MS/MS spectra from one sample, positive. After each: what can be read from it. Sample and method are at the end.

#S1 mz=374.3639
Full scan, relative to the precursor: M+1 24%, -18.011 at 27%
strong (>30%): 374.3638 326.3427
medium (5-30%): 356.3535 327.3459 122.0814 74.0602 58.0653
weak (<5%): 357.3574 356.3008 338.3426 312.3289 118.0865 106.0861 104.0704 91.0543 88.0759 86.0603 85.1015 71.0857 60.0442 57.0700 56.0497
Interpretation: The ion is C22H48NO3+. Class: Organonitrogen compounds. It comes off at 378 s. Collision energy 30.
Assigned peaks: 56.0497 C3H6N+; 57.0700 C4H9+; 58.0653 C3H8N+; 71.0857 C5H11+; 74.0602 C3H8NO+; 88.0759 C4H10NO+; 91.0543 C7H7+; 118.0865 C5H12NO2+; 122.0814 C4H12NO3+; 326.3427 C21H44NO+ loss of CH4O2; 356.3535 C22H46NO2+ loss of H2O; 374.3638 precursor

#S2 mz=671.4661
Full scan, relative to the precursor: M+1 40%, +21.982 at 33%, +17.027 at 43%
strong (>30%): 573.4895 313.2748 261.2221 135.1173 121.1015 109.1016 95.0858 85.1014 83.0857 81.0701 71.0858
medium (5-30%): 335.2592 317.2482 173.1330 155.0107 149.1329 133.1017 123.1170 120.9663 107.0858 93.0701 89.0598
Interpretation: C37H68O8P+; most likely C37H67O8P as [M+H]+. No structure assigned. Class: Glycerophospholipids. It comes off at 378 s. Collision energy 30.
Assigned peaks: 71.0858 C5H11+; 81.0701 C6H9+; 83.0857 C6H11+; 85.1014 C6H13+; 93.0701 C7H9+; 95.0858 C7H11+; 107.0858 C8H11+; 109.1016 C8H13+; 121.1015 C9H13+; 123.1170 C9H15+; 133.1017 C10H13+; 135.1173 C10H15+; 149.1329 C11H17+; 155.0107 C3H8O5P+; 173.1330 C13H17+; 261.2221 C18H29O+; 313.2748 C19H37O3+; 317.2482 C21H33O2+; 335.2592 C21H35O3+; 573.4895 C37H65O4+ loss of H3PO4

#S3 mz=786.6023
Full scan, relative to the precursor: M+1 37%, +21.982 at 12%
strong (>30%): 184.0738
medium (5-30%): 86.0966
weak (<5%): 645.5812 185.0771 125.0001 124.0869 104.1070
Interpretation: Fragments are those of a phosphatidylcholine. Mass fits PC 36:2, C44H84NO8P, as [M+H]+. Only the total of carbons and double bonds is known. It comes off at 379 s. Collision energy 30.
Assigned peaks: 86.0966 C5H12N+; 184.0738 C5H15NO4P+

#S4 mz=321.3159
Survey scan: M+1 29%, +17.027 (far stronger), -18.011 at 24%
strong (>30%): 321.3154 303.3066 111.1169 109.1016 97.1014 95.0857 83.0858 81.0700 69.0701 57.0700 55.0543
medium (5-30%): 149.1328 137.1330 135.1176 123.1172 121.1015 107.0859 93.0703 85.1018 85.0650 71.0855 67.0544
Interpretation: The ion is C22H41O+. Class: Fatty Acyls. It comes off at 379 s. Collision energy 30.
Assigned peaks: 55.0543 C4H7+; 57.0700 C4H9+; 67.0544 C5H7+; 69.0701 C5H9+; 71.0855 C5H11+; 81.0700 C6H9+; 83.0858 C6H11+; 85.0650 C5H9O+; 85.1018 C6H13+; 93.0703 C7H9+; 95.0857 C7H11+; 97.1014 C7H13+; 107.0859 C8H11+; 109.1016 C8H13+; 111.1169 C8H15+; 121.1015 C9H13+; 123.1172 C9H15+; 135.1176 C10H15+; 137.1330 C10H17+; 149.1328 C11H17+; 321.3154 precursor

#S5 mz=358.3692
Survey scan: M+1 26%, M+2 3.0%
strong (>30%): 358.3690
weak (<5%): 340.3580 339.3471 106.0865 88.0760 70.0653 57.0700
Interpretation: The ion is C22H48NO2+. It comes off at 379 s. Collision energy 30.
Assigned peaks: 57.0700 C4H9+; 340.3580 C22H46NO+ loss of H2O; 358.3690 precursor

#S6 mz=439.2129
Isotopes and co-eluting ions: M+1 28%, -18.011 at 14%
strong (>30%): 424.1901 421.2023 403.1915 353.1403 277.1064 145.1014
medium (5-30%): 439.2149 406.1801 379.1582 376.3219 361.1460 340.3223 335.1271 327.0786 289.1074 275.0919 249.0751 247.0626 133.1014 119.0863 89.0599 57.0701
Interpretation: The ion is C26H31O6+. Possibly formed in the source. It comes off at 379 s. Collision energy 30.
Assigned peaks: 57.0701 C4H9+; 119.0863 C9H11+; 133.1014 C10H13+; 145.1014 C11H13+; 275.0919 C15H15O5+; 289.1074 C16H17O5+; 353.1403 C21H21O5+ loss of C5H10O; 403.1915 C26H27O4+ loss of 2 H2O; 421.2023 C26H29O5+ loss of H2O; 424.1901 C25H28O6+•; 439.2149 precursor

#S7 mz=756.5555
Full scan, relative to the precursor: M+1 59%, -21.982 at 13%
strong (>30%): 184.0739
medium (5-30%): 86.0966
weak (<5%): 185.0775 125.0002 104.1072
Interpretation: PC 34:3, C42H78NO8P, [M+H]+; phosphatidylcholine by its class-specific fragments. It comes off at 379 s. Collision energy 30.
Assigned peaks: 86.0966 C5H12N+; 184.0739 C5H15NO4P+

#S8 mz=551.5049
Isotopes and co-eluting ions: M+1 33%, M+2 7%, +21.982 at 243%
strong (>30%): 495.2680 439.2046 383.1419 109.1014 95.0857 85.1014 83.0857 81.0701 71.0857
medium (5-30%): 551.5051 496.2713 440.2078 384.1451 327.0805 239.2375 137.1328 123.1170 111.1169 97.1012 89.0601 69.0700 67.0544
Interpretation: The ion is C35H67O4+. Class: Glycerolipids. It comes off at 380 s. Collision energy 30.
Assigned peaks: 67.0544 C5H7+; 69.0700 C5H9+; 71.0857 C5H11+; 81.0701 C6H9+; 83.0857 C6H11+; 85.1014 C6H13+; 95.0857 C7H11+; 97.1012 C7H13+; 109.1014 C8H13+; 111.1169 C8H15+; 123.1170 C9H15+; 137.1328 C10H17+; 239.2375 C16H31O+; 551.5051 precursor

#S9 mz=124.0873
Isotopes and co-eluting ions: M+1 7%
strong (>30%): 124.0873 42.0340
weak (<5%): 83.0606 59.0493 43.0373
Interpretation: C6H10N3+; most likely C6H9N3 as [M+H]+. No structure assigned. It comes off at 380 s. Collision energy 30.
Assigned peaks: 42.0340 C2H4N+ loss of C4H6N2; 83.0606 C4H7N2+ loss of C2H3N; 124.0873 precursor
Ranked candidates for C6H9N3 [M+H]+: 0.43 2,4,6-trimethyl-1,3,5-triazine, Cc1nc(C)nc(C)n1; 0.10 3,3'-Iminobispropanenitrile, N#CCCNCCC#N; 0.03 2,5-dimethylpyrimidin-4-amine, Cc1ncc(C)c(N)n1; 0.44 not listed

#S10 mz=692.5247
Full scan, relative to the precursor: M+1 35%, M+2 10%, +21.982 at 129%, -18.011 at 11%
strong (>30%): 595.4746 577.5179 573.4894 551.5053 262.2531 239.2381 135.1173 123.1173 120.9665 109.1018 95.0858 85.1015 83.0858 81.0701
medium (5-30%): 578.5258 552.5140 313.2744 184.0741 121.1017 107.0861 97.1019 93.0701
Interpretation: The ion is C37H75NO8P+. Class: Glycerophospholipids. It comes off at 380 s. Collision energy 30.
Assigned peaks: 81.0701 C6H9+; 83.0858 C6H11+; 85.1015 C6H13+; 93.0701 C7H9+; 95.0858 C7H11+; 97.1019 C7H13+; 107.0861 C8H11+; 109.1018 C8H13+; 121.1017 C9H13+; 123.1173 C9H15+; 135.1173 C10H15+; 184.0741 C5H15NO4P+; 239.2381 C16H31O+; 262.2531 C18H32N+; 313.2744 C19H37O3+; 551.5053 C35H67O4+; 595.4746 C35H66NO4P+•

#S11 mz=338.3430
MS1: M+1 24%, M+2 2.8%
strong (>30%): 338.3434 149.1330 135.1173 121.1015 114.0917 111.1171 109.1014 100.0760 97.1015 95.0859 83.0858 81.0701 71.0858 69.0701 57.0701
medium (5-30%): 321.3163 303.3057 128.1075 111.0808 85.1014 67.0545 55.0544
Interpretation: The ion is C22H44NO+. Class: Fatty Acyls. It comes off at 380 s. Collision energy 30.
Assigned peaks: 55.0544 C4H7+; 57.0701 C4H9+; 67.0545 C5H7+; 69.0701 C5H9+; 71.0858 C5H11+; 81.0701 C6H9+; 83.0858 C6H11+; 85.1014 C6H13+; 95.0859 C7H11+; 97.1015 C7H13+; 100.0760 C5H10NO+; 109.1014 C8H13+; 111.0808 C7H11O+; 111.1171 C8H15+; 114.0917 C6H12NO+; 121.1015 C9H13+; 128.1075 C7H14NO+; 135.1173 C10H15+; 149.1330 C11H17+; 303.3057 C22H39+ loss of H2O + NH3; 321.3163 C22H41O+ loss of NH3; 338.3434 precursor

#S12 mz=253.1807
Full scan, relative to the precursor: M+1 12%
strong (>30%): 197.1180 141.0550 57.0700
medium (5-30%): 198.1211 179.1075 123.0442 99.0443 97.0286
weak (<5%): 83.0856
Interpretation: C15H25O3+; most likely C15H24O3 as [M+H]+. No structure assigned. It comes off at 380 s. Collision energy 30.
Assigned peaks: 57.0700 C4H9+; 83.0856 C6H11+; 97.0286 C5H5O2+; 99.0443 C5H7O2+; 123.0442 C7H7O2+; 141.0550 C7H9O3+; 179.1075 C11H15O2+ loss of C4H10O; 197.1180 C11H17O3+ loss of C4H8
Ranked candidates for C15H24O3 [M+H]+: 0.09 5,7-ditert-butyl-8-oxabicyclo[3.2.1]octane-3,6-dione, CC(C)(C)C1C(=O)C2(C(C)(C)C)CC(=O)CC1O2; 0.04 CC(C)(C)CC(=O)C=CC=CC(=O)OC(C)(C)C (in silico); 0.87 not listed

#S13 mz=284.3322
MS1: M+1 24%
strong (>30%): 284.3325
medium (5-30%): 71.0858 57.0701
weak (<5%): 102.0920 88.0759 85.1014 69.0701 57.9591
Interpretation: The ion is C19H42N+. Class: Organonitrogen compounds. It comes off at 380 s. Collision energy 30.
Assigned peaks: 57.0701 C4H9+; 69.0701 C5H9+; 71.0858 C5H11+; 85.1014 C6H13+; 284.3325 precursor

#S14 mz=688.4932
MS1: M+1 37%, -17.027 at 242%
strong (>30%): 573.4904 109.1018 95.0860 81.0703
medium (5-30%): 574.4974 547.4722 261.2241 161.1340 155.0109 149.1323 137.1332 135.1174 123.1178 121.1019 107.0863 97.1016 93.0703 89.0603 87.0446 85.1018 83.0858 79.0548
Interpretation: The ion is C37H71NO8P+. Class: Glycerophospholipids. It comes off at 381 s. Collision energy 30.
Assigned peaks: 79.0548 C6H7+; 81.0703 C6H9+; 83.0858 C6H11+; 85.1018 C6H13+; 87.0446 C4H7O2+; 93.0703 C7H9+; 95.0860 C7H11+; 97.1016 C7H13+; 107.0863 C8H11+; 109.1018 C8H13+; 121.1019 C9H13+; 123.1178 C9H15+; 135.1174 C10H15+; 137.1332 C10H17+; 149.1323 C11H17+; 155.0109 C3H8O5P+; 547.4722 C35H63O4+; 574.4974 C33H69NO4P+

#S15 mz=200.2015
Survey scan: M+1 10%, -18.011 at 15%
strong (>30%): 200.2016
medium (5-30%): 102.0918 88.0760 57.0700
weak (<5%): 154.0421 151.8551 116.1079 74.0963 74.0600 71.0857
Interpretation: C12H26NO+; most likely C12H25NO as [M+H]+. No structure assigned. Class: Fatty Acyls. It comes off at 381 s. Collision energy 30.
Assigned peaks: 57.0700 C4H9+; 71.0857 C5H11+; 74.0600 C3H8NO+; 74.0963 C4H12N+; 88.0760 C4H10NO+; 102.0918 C5H12NO+ loss of C7H14; 116.1079 C6H14NO+ loss of C6H12; 200.2016 precursor
Ranked candidates for C12H25NO [M+H]+: 0.38 Dodecanamide, CCCCCCCCCCCC(N)=O; 0.06 N,N-Dimethyldecanamide, CCCCCCCCCC(=O)N(C)C; 0.56 not listed

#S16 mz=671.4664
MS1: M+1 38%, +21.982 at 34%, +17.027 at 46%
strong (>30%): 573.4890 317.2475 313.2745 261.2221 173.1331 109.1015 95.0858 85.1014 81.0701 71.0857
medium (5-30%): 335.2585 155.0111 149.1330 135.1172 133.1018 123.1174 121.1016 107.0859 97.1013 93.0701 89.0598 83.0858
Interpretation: C37H68O8P+; most likely C37H67O8P as [M+H]+. No structure assigned. Class: Glycerophospholipids. It comes off at 382 s. Collision energy 30.
Assigned peaks: 71.0857 C5H11+; 81.0701 C6H9+; 83.0858 C6H11+; 85.1014 C6H13+; 93.0701 C7H9+; 95.0858 C7H11+; 97.1013 C7H13+; 107.0859 C8H11+; 109.1015 C8H13+; 121.1016 C9H13+; 123.1174 C9H15+; 133.1018 C10H13+; 135.1172 C10H15+; 149.1330 C11H17+; 155.0111 C3H8O5P+; 173.1331 C13H17+; 261.2221 C18H29O+; 313.2745 C19H37O3+; 317.2475 C21H33O2+; 335.2585 C21H35O3+; 573.4890 C37H65O4+ loss of H3PO4

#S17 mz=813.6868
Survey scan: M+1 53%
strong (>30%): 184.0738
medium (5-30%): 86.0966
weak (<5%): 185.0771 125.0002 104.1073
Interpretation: SM 42:2;O2, C47H93N2O6P, [M+H]+; sphingomyelin by its class-specific fragments. It comes off at 383 s. Collision energy 30.
Assigned peaks: 86.0966 C5H12N+; 184.0738 C5H15NO4P+

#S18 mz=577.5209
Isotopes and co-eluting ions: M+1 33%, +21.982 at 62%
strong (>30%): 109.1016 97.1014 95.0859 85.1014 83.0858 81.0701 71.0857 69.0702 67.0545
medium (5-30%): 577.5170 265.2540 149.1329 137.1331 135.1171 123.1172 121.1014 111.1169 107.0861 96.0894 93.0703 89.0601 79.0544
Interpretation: The ion is C37H69O4+. Class: Glycerolipids. It comes off at 383 s. Collision energy 30.
Assigned peaks: 67.0545 C5H7+; 69.0702 C5H9+; 71.0857 C5H11+; 79.0544 C6H7+; 81.0701 C6H9+; 83.0858 C6H11+; 85.1014 C6H13+; 93.0703 C7H9+; 95.0859 C7H11+; 97.1014 C7H13+; 107.0861 C8H11+; 109.1016 C8H13+; 111.1169 C8H15+; 121.1014 C9H13+; 123.1172 C9H15+; 135.1171 C10H15+; 137.1331 C10H17+; 149.1329 C11H17+; 265.2540 C18H33O+; 577.5170 precursor

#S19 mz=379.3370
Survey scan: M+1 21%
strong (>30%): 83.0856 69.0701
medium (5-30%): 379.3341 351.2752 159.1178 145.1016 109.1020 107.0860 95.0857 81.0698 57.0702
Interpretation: The ion is C28H43+. Class: Steroids and steroid derivatives. It comes off at 383 s. Collision energy 30.
Assigned peaks: 57.0702 C4H9+; 69.0701 C5H9+; 81.0698 C6H9+; 83.0856 C6H11+; 95.0857 C7H11+; 107.0860 C8H11+; 109.1020 C8H13+; 145.1016 C11H13+; 159.1178 C12H15+; 379.3341 precursor

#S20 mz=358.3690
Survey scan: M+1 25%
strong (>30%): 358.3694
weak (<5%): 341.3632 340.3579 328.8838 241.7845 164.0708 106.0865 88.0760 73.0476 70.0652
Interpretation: The ion is C22H48NO2+. It comes off at 383 s. Collision energy 30.
Assigned peaks: 340.3579 C22H46NO+ loss of H2O; 358.3694 precursor

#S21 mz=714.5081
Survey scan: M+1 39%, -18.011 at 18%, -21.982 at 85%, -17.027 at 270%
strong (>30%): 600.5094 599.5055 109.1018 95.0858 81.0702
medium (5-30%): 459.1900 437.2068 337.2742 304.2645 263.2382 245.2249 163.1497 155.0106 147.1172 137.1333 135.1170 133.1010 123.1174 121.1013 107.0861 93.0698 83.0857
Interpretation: The ion is C39H73NO8P+. Class: Glycerophospholipids. It comes off at 383 s. Collision energy 30.
Assigned peaks: 81.0702 C6H9+; 83.0857 C6H11+; 93.0698 C7H9+; 95.0858 C7H11+; 107.0861 C8H11+; 109.1018 C8H13+; 121.1013 C9H13+; 123.1174 C9H15+; 133.1010 C10H13+; 135.1170 C10H15+; 137.1333 C10H17+; 147.1172 C11H15+; 155.0106 C3H8O5P+; 263.2382 C18H31O+; 304.2645 C20H34NO+; 337.2742 C21H37O3+

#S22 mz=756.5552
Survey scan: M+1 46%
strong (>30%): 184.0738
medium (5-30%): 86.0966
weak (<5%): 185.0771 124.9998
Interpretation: C42H79NO8P+; most likely C42H78NO8P as [M+H]+. No structure assigned. Class: Glycerophospholipids. It comes off at 384 s. Collision energy 30.
Assigned peaks: 86.0966 C5H12N+; 184.0738 C5H15NO4P+

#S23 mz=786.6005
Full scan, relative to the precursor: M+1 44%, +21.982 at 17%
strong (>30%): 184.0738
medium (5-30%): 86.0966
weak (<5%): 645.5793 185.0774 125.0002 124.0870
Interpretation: PC 36:2, C44H84NO8P, [M+H]+; phosphatidylcholine by its class-specific fragments. It comes off at 384 s. Collision energy 30.
Assigned peaks: 86.0966 C5H12N+; 184.0738 C5H15NO4P+

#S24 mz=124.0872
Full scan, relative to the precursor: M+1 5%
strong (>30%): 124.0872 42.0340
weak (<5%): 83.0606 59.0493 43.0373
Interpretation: C6H10N3+; most likely C6H9N3 as [M+H]+. No structure assigned. It comes off at 384 s. Collision energy 30.
Assigned peaks: 42.0340 C2H4N+ loss of C4H6N2; 83.0606 C4H7N2+ loss of C2H3N; 124.0872 precursor
Ranked candidates for C6H9N3 [M+H]+: 0.43 2,4,6-trimethyl-1,3,5-triazine, Cc1nc(C)nc(C)n1; 0.10 3,3'-Iminobispropanenitrile, N#CCCNCCC#N; 0.03 2,5-dimethylpyrimidin-4-amine, Cc1ncc(C)c(N)n1; 0.44 not listed

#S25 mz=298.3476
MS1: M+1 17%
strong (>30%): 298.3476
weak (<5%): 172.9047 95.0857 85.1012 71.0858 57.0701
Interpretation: The ion is C20H44N+. Class: Organonitrogen compounds. It comes off at 384 s. Collision energy 30.
Assigned peaks: 57.0701 C4H9+; 71.0858 C5H11+; 85.1012 C6H13+; 298.3476 precursor

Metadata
Organism or sample type: Chryseobacterium timonianum
Instrument: Thermo Orbitrap Exploris 120
Method: positive ion mode
Strain: isolate C5
Group: psychrophile
Treatment: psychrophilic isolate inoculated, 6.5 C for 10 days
Material: sterilized milk culture
This injection: chromatography: Reversed phase; ACQUITY UPLC HSS T3 (150 x 2.1mm,1.8um)
Project: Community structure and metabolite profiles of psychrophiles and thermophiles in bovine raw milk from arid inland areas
